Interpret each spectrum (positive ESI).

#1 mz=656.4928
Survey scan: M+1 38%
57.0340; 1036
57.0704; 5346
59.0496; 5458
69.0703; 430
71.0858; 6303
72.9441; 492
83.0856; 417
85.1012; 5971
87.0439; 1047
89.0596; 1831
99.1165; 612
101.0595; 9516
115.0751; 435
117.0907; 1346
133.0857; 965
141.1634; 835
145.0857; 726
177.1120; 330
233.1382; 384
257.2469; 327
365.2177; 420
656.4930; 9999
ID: Ion C33H70NO11+, likely [M+NH4]+ of C33H66O11; structure open. Eluted at 874 s. Energy setting: 30.
Assigned peaks: 656.4930 = precursor; 233.1382 = C11H21O5+; 145.0857 = C7H13O3+; 141.1634 = C10H21+; 117.0907 = C6H13O2+; 115.0751 = C6H11O2+; 101.0595 = C5H9O2+; 99.1165 = C7H15+; 89.0596 = C4H9O2+; 87.0439 = C4H7O2+; 85.1012 = C6H13+; 83.0856 = C6H11+; 71.0858 = C5H11+; 69.0703 = C5H9+; 59.0496 = C3H7O+; 57.0704 = C4H9+; 57.0340 = C3H5O+

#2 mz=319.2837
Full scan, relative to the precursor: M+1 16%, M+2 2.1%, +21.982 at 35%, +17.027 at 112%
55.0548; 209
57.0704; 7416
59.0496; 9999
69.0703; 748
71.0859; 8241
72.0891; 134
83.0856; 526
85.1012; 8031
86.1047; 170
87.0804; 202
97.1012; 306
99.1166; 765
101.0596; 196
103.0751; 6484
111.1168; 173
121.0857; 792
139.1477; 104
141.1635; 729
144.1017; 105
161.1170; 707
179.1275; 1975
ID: Ion C18H39O4+, likely [M+H]+ of C18H38O4; structure open. Class: Organooxygen compounds. Eluted at 861 s. Energy setting: 30.
Assigned peaks: 179.1275 = C8H19O4+ (loss of C10H20); 161.1170 = C8H17O3+ (loss of C10H22O); 141.1635 = C10H21+ (loss of C8H18O4); 121.0857 = C5H13O3+ (loss of C13H26O); 103.0751 = C5H11O2+; 99.1166 = C7H15+; 85.1012 = C6H13+; 83.0856 = C6H11+; 71.0859 = C5H11+; 69.0703 = C5H9+; 59.0496 = C3H7O+; 57.0704 = C4H9+

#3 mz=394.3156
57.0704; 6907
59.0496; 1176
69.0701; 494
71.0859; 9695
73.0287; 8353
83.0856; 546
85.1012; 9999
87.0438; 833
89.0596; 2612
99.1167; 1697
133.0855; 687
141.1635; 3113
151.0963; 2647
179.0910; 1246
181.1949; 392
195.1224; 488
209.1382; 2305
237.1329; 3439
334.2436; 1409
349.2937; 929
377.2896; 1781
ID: Ion C20H44NO6+, likely [M+NH4]+ of C20H40O6; structure open. Eluted at 869 s. Energy setting: 30.
Assigned peaks: 377.2896 = C20H41O6+ (loss of NH3); 349.2937 = C19H41O5+ (loss of CH3NO); 237.1329 = C10H21O6+ (loss of C10H23N); 209.1382 = C9H21O5+ (loss of C11H23NO); 195.1224 = C8H19O5+ (loss of C12H25NO); 179.0910 = C7H15O5+; 151.0963 = C6H15O4+; 141.1635 = C10H21+; 99.1167 = C7H15+; 89.0596 = C4H9O2+; 87.0438 = C4H7O2+; 85.1012 = C6H13+; 83.0856 = C6H11+; 73.0287 = C3H5O2+; 71.0859 = C5H11+; 69.0701 = C5H9+; 59.0496 = C3H7O+; 57.0704 = C4H9+

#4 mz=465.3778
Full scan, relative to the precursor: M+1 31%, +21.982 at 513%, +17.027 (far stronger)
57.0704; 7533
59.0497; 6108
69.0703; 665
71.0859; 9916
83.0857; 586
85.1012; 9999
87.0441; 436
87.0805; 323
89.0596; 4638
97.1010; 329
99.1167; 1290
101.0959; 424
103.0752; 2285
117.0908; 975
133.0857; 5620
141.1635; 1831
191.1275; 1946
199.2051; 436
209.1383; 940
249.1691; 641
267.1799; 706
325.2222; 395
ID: The ion is C25H53O7+. Class: Organooxygen compounds. Eluted at 878 s. Energy setting: 30.
Assigned peaks: 267.1799 = C12H27O6+ (loss of C13H26O); 249.1691 = C12H25O5+; 209.1383 = C9H21O5+; 199.2051 = C13H27O+; 191.1275 = C9H19O4+; 141.1635 = C10H21+; 117.0908 = C6H13O2+; 103.0752 = C5H11O2+; 101.0959 = C6H13O+; 99.1167 = C7H15+; 87.0441 = C4H7O2+; 85.1012 = C6H13+; 83.0857 = C6H11+; 71.0859 = C5H11+; 69.0703 = C5H9+; 59.0497 = C3H7O+; 57.0704 = C4H9+

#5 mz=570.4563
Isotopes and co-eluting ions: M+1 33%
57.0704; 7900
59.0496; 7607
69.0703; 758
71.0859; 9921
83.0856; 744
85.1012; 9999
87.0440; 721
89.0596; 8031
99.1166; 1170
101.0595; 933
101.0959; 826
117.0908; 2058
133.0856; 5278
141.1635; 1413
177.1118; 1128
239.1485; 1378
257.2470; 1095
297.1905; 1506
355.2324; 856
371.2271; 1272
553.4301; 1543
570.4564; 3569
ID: Ion C29H64NO9+, likely [M+NH4]+ of C29H60O9; structure open. Class: Organooxygen compounds. Eluted at 880 s. Energy setting: 30.
Assigned peaks: 570.4564 = precursor; 553.4301 = C29H61O9+ (loss of NH3); 371.2271 = C16H35O9+ (loss of C13H29N); 355.2324 = C16H35O8+; 297.1905 = C13H29O7+; 257.2470 = C16H33O2+; 239.1485 = C10H23O6+; 177.1118 = C8H17O4+; 141.1635 = C10H21+; 117.0908 = C6H13O2+; 101.0959 = C6H13O+; 101.0595 = C5H9O2+; 99.1166 = C7H15+; 89.0596 = C4H9O2+; 87.0440 = C4H7O2+; 85.1012 = C6H13+; 83.0856 = C6H11+; 71.0859 = C5H11+; 69.0703 = C5H9+; 59.0496 = C3H7O+; 57.0704 = C4H9+
Structure candidates for C29H60O9 [M+NH4]+, most likely first: 21% CCCCCCCCCCOCC(C)OCC(C)OCC(C)OCCOCCOCCOCCOCCO (in silico); 79% something else

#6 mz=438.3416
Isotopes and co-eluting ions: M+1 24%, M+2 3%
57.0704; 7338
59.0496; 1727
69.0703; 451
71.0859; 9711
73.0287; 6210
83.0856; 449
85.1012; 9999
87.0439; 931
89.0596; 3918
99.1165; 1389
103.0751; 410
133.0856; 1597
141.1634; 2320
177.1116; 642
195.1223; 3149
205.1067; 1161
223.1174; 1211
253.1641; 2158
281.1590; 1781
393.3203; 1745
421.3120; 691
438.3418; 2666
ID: Ion C22H48NO7+, likely [M+NH4]+ of C22H44O7; structure open. Eluted at 867 s. Energy setting: 30.
Assigned peaks: 438.3418 = precursor; 393.3203 = C21H45O6+ (loss of CH3NO); 281.1590 = C12H25O7+ (loss of C10H23N); 253.1641 = C11H25O6+ (loss of C11H23NO); 223.1174 = C9H19O6+; 205.1067 = C9H17O5+; 195.1223 = C8H19O5+; 177.1116 = C8H17O4+; 141.1634 = C10H21+; 103.0751 = C5H11O2+; 99.1165 = C7H15+; 89.0596 = C4H9O2+; 87.0439 = C4H7O2+; 85.1012 = C6H13+; 83.0856 = C6H11+; 73.0287 = C3H5O2+; 71.0859 = C5H11+; 69.0703 = C5H9+; 59.0496 = C3H7O+; 57.0704 = C4H9+

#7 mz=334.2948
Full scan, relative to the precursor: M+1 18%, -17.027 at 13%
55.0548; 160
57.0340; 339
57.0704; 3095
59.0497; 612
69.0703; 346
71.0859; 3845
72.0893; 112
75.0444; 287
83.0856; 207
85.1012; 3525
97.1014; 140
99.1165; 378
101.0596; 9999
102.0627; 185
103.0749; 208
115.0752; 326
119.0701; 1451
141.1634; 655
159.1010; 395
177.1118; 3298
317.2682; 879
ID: Ion C18H40NO4+, likely [M+NH4]+ of C18H36O4; structure open. Eluted at 868 s. Energy setting: 30.
Assigned peaks: 317.2682 = C18H37O4+ (loss of NH3); 141.1634 = C10H21+ (loss of C8H19NO4); 119.0701 = C5H11O3+; 101.0596 = C5H9O2+; 85.1012 = C6H13+; 71.0859 = C5H11+; 59.0497 = C3H7O+; 57.0704 = C4H9+

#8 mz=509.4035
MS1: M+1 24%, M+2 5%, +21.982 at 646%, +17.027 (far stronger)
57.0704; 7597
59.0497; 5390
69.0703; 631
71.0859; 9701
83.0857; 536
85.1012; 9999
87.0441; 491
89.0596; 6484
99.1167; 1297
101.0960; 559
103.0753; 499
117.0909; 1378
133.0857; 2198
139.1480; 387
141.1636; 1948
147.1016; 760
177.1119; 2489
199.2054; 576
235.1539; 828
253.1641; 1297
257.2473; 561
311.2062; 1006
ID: The ion is C27H57O8+. Class: Organooxygen compounds. Eluted at 877 s. Energy setting: 30.
Assigned peaks: 311.2062 = C14H31O7+ (loss of C13H26O); 257.2473 = C16H33O2+; 253.1641 = C11H25O6+; 235.1539 = C11H23O5+; 199.2054 = C13H27O+; 147.1016 = C7H15O3+; 141.1636 = C10H21+; 117.0909 = C6H13O2+; 103.0753 = C5H11O2+; 101.0960 = C6H13O+; 99.1167 = C7H15+; 87.0441 = C4H7O2+; 85.1012 = C6H13+; 83.0857 = C6H11+; 71.0859 = C5H11+; 69.0703 = C5H9+; 59.0497 = C3H7O+; 57.0704 = C4H9+

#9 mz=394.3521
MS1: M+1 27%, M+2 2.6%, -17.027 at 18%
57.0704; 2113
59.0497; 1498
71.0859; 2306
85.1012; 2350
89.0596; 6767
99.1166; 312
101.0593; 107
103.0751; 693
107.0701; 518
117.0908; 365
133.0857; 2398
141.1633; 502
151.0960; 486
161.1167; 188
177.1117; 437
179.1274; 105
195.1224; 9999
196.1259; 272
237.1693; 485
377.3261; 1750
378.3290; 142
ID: Ion C21H48NO5+, likely [M+NH4]+ of C21H44O5; structure open. Class: Organooxygen compounds. Eluted at 878 s. Energy setting: 30.
Assigned peaks: 377.3261 = C21H45O5+ (loss of NH3); 237.1693 = C11H25O5+ (loss of C10H23N); 195.1224 = C8H19O5+ (loss of C13H29N); 151.0960 = C6H15O4+; 141.1633 = C10H21+; 107.0701 = C4H11O3+; 103.0751 = C5H11O2+; 85.1012 = C6H13+; 71.0859 = C5H11+; 59.0497 = C3H7O+; 57.0704 = C4H9+
Structure candidates for C21H44O5 [M+NH4]+, most likely first: 30% 2-[2-[2-(2-tridecoxyethoxy)ethoxy]ethoxy]ethanol, CCCCCCCCCCCCCOCCOCCOCCOCCO; 5% 2-[2-[2-[2-(11-methyldodecoxy)ethoxy]ethoxy]ethoxy]ethanol, CC(C)CCCCCCCCCCOCCOCCOCCOCCO; 65% something else

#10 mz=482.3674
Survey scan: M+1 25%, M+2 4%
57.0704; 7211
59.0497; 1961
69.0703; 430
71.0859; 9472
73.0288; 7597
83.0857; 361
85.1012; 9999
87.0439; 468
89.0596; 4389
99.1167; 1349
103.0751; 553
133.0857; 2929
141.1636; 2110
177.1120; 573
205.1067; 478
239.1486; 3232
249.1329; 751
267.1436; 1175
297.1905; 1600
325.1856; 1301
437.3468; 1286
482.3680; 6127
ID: Ion C24H52NO8+, likely [M+NH4]+ of C24H48O8; structure open. Eluted at 864 s. Energy setting: 30.
Assigned peaks: 482.3680 = precursor; 437.3468 = C23H49O7+ (loss of CH3NO); 325.1856 = C14H29O8+ (loss of C10H23N); 297.1905 = C13H29O7+ (loss of C11H23NO); 267.1436 = C11H23O7+; 249.1329 = C11H21O6+; 239.1486 = C10H23O6+; 205.1067 = C9H17O5+; 177.1120 = C8H17O4+; 141.1636 = C10H21+; 103.0751 = C5H11O2+; 99.1167 = C7H15+; 89.0596 = C4H9O2+; 87.0439 = C4H7O2+; 85.1012 = C6H13+; 73.0288 = C3H5O2+; 71.0859 = C5H11+; 69.0703 = C5H9+; 59.0497 = C3H7O+; 57.0704 = C4H9+

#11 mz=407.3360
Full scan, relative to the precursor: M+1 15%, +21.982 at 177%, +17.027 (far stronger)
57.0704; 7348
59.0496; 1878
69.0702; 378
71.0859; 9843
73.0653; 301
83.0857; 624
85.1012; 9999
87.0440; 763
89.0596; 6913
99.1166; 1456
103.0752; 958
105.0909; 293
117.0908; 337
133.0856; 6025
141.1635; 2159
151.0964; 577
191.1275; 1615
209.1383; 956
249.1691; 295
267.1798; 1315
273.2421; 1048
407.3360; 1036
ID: The ion is C22H47O6+. Class: Organooxygen compounds. Eluted at 853 s. Energy setting: 30.
Assigned peaks: 407.3360 = precursor; 273.2421 = C16H33O3+ (loss of C6H14O3); 267.1798 = C12H27O6+ (loss of C10H20); 209.1383 = C9H21O5+ (loss of C13H26O); 191.1275 = C9H19O4+; 151.0964 = C6H15O4+; 141.1635 = C10H21+; 103.0752 = C5H11O2+; 99.1166 = C7H15+; 87.0440 = C4H7O2+; 85.1012 = C6H13+; 83.0857 = C6H11+; 71.0859 = C5H11+; 59.0496 = C3H7O+; 57.0704 = C4H9+

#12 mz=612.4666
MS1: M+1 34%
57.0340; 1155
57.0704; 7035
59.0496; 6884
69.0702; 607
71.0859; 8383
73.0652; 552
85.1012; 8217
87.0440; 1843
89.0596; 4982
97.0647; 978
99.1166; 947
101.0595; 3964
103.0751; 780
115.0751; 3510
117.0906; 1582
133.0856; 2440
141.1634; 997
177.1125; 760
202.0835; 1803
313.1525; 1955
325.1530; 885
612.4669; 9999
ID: Ion C31H66NO10+, likely [M+NH4]+ of C31H62O10; structure open. Eluted at 871 s. Energy setting: 30.
Assigned peaks: 612.4669 = precursor; 177.1125 = C8H17O4+; 141.1634 = C10H21+; 117.0906 = C6H13O2+; 115.0751 = C6H11O2+; 103.0751 = C5H11O2+; 101.0595 = C5H9O2+; 99.1166 = C7H15+; 97.0647 = C6H9O+; 89.0596 = C4H9O2+; 87.0440 = C4H7O2+; 85.1012 = C6H13+; 73.0652 = C4H9O+; 71.0859 = C5H11+; 69.0702 = C5H9+; 59.0496 = C3H7O+; 57.0704 = C4H9+; 57.0340 = C3H5O+

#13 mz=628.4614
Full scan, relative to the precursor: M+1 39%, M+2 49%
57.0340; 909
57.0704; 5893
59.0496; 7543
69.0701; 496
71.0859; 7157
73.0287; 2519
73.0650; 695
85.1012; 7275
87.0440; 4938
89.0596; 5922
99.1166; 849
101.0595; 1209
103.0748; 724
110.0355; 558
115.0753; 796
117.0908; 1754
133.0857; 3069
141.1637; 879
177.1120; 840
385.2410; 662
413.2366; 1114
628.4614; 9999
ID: Ion C31H66NO11+, likely [M+NH4]+ of C31H62O11; structure open. Eluted at 873 s. Energy setting: 30.
Assigned peaks: 628.4614 = precursor; 413.2366 = C18H37O10+; 385.2410 = C17H37O9+; 177.1120 = C8H17O4+; 141.1637 = C10H21+; 117.0908 = C6H13O2+; 115.0753 = C6H11O2+; 103.0748 = C5H11O2+; 101.0595 = C5H9O2+; 99.1166 = C7H15+; 89.0596 = C4H9O2+; 87.0440 = C4H7O2+; 85.1012 = C6H13+; 73.0650 = C4H9O+; 73.0287 = C3H5O2+; 71.0859 = C5H11+; 69.0701 = C5H9+; 59.0496 = C3H7O+; 57.0704 = C4H9+; 57.0340 = C3H5O+

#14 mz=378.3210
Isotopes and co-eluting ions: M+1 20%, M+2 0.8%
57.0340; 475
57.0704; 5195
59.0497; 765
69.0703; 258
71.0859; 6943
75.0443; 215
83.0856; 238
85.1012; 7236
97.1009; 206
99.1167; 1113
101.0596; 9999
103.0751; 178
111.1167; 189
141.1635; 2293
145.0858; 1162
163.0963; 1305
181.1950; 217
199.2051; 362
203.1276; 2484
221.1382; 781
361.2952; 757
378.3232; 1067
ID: Ion C20H44NO5+, likely [M+NH4]+ of C20H40O5; structure open. Eluted at 864 s. Energy setting: 30.
Assigned peaks: 378.3232 = precursor; 361.2952 = C20H41O5+ (loss of NH3); 203.1276 = C10H19O4+ (loss of C10H25NO); 163.0963 = C7H15O4+; 145.0858 = C7H13O3+; 141.1635 = C10H21+; 101.0596 = C5H9O2+; 99.1167 = C7H15+; 85.1012 = C6H13+; 71.0859 = C5H11+; 59.0497 = C3H7O+; 57.0704 = C4H9+; 57.0340 = C3H5O+

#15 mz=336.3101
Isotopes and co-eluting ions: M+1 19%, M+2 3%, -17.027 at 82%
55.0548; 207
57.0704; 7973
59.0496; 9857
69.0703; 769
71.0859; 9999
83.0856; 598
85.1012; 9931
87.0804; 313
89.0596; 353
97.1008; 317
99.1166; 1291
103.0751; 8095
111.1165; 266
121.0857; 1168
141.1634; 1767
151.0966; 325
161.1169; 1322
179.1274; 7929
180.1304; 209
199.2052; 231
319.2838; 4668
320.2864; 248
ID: Ion C18H42NO4+, likely [M+NH4]+ of C18H38O4; structure open. Eluted at 861 s. Energy setting: 30.
Assigned peaks: 319.2838 = C18H39O4+ (loss of NH3); 179.1274 = C8H19O4+ (loss of C10H23N); 161.1169 = C8H17O3+ (loss of C10H25NO); 141.1634 = C10H21+ (loss of C8H21NO4); 121.0857 = C5H13O3+; 103.0751 = C5H11O2+; 99.1166 = C7H15+; 85.1012 = C6H13+; 83.0856 = C6H11+; 71.0859 = C5H11+; 69.0703 = C5H9+; 59.0496 = C3H7O+; 57.0704 = C4H9+

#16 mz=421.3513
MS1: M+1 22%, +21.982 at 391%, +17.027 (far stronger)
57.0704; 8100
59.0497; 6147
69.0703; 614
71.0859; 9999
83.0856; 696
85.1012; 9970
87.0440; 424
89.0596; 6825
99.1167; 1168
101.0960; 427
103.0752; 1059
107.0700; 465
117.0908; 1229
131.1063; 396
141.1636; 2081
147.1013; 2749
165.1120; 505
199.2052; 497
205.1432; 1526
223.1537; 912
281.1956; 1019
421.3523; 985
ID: Level 3: related to the [M+H]+ ion of Laureth-5, CCCCCCCCCCCCOCCOCCOCCOCCOCCO, with +CH2 (+14.0157 Da). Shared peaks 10, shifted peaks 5. Likely C23H48O6, observed as [M+H]+. The formula is firmer than the structure. Eluted at 880 s. Energy setting: 30.
Assigned peaks: 421.3523 = precursor; 165.1120 = C7H17O4+; 147.1013 = C7H15O3+; 103.0752 = C5H11O2+; 99.1167 = C7H15+; 87.0440 = C4H7O2+; 85.1012 = C6H13+; 83.0856 = C6H11+; 71.0859 = C5H11+; 69.0703 = C5H9+; 59.0497 = C3H7O+; 57.0704 = C4H9+

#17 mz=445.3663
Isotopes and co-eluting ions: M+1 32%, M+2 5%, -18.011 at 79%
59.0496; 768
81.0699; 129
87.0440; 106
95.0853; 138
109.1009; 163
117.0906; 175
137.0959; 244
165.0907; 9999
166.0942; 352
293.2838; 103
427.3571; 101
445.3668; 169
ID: The ion is C29H49O3+. Class: Prenol lipids. Eluted at 851 s. Energy setting: 30.
Assigned peaks: 445.3668 = precursor; 165.0907 = C10H13O2+; 59.0496 = C3H7O+

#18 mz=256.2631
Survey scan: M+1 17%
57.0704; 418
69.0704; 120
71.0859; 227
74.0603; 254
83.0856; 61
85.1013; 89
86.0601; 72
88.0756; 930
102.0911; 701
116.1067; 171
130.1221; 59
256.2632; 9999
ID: Level 2: Palmitamide | C16H33NO | [M+H]+ | C(N)(=O)CCCCCCCCCCCCCCC Lipid shorthand: FA 16:0 amide. The spectrum does not place double bonds or branches. Belongs to Fatty Acyls. Eluted at 878 s. Energy setting: 30.
Assigned peaks: 256.2632 = precursor; 130.1221 = C7H16NO+ (loss of C9H18); 116.1067 = C6H14NO+ (loss of C10H20); 102.0911 = C5H12NO+ (loss of C11H22); 88.0756 = C4H10NO+ (loss of C12H24); 86.0601 = C4H8NO+ (loss of C12H26); 85.1013 = C6H13+ (loss of C10H21NO); 83.0856 = C6H11+ (loss of C10H23NO); 74.0603 = C3H8NO+ (loss of C13H26); 71.0859 = C5H11+ (loss of C11H23NO); 69.0704 = C5H9+ (loss of C11H25NO); 57.0704 = C4H9+ (loss of C12H25NO)

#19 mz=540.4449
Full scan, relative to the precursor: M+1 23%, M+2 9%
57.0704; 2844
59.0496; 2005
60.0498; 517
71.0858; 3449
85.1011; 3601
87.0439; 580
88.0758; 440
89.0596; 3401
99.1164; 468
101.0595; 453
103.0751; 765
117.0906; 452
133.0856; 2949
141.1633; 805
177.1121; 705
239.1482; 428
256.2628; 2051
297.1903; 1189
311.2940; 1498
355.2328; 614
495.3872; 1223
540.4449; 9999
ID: The ion is C28H62NO8+. Class: Organooxygen compounds. Eluted at 854 s. Energy setting: 30.
Assigned peaks: 540.4449 = precursor; 495.3872 = C26H55O8+ (loss of C2H7N); 355.2328 = C16H35O8+ (loss of C12H27N); 297.1903 = C13H29O7+; 256.2628 = C16H34NO+; 239.1482 = C10H23O6+; 141.1633 = C10H21+; 117.0906 = C6H13O2+; 103.0751 = C5H11O2+; 101.0595 = C5H9O2+; 99.1164 = C7H15+; 87.0439 = C4H7O2+; 85.1011 = C6H13+; 71.0858 = C5H11+; 59.0496 = C3H7O+; 57.0704 = C4H9+

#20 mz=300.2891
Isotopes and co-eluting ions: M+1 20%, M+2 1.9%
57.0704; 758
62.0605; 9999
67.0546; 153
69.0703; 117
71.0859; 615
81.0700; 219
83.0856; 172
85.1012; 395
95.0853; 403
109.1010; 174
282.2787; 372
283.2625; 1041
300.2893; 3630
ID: Palmitoylethanolamide, C18H37NO2, [M+H]+, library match (level 2). SMILES CCCCCCCCCCCCCCCC(=O)NCCO Branching and double-bond position are not determined by this spectrum. Compound class: Organic acids and derivatives / Carboximidic acids and derivatives. Eluted at 861 s. Energy setting: 30.
Assigned peaks: 300.2893 = precursor; 283.2625 = C18H35O2+ (loss of NH3); 282.2787 = C18H36NO+ (loss of H2O); 109.1010 = C8H13+ (loss of C10H25NO2); 95.0853 = C7H11+; 85.1012 = C6H13+; 83.0856 = C6H11+; 81.0700 = C6H9+; 71.0859 = C5H11+; 69.0703 = C5H9+; 67.0546 = C5H7+; 62.0605 = C2H8NO+; 57.0704 = C4H9+

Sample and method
Mass spectrometer: Thermo Scientific Q Exactive Plus
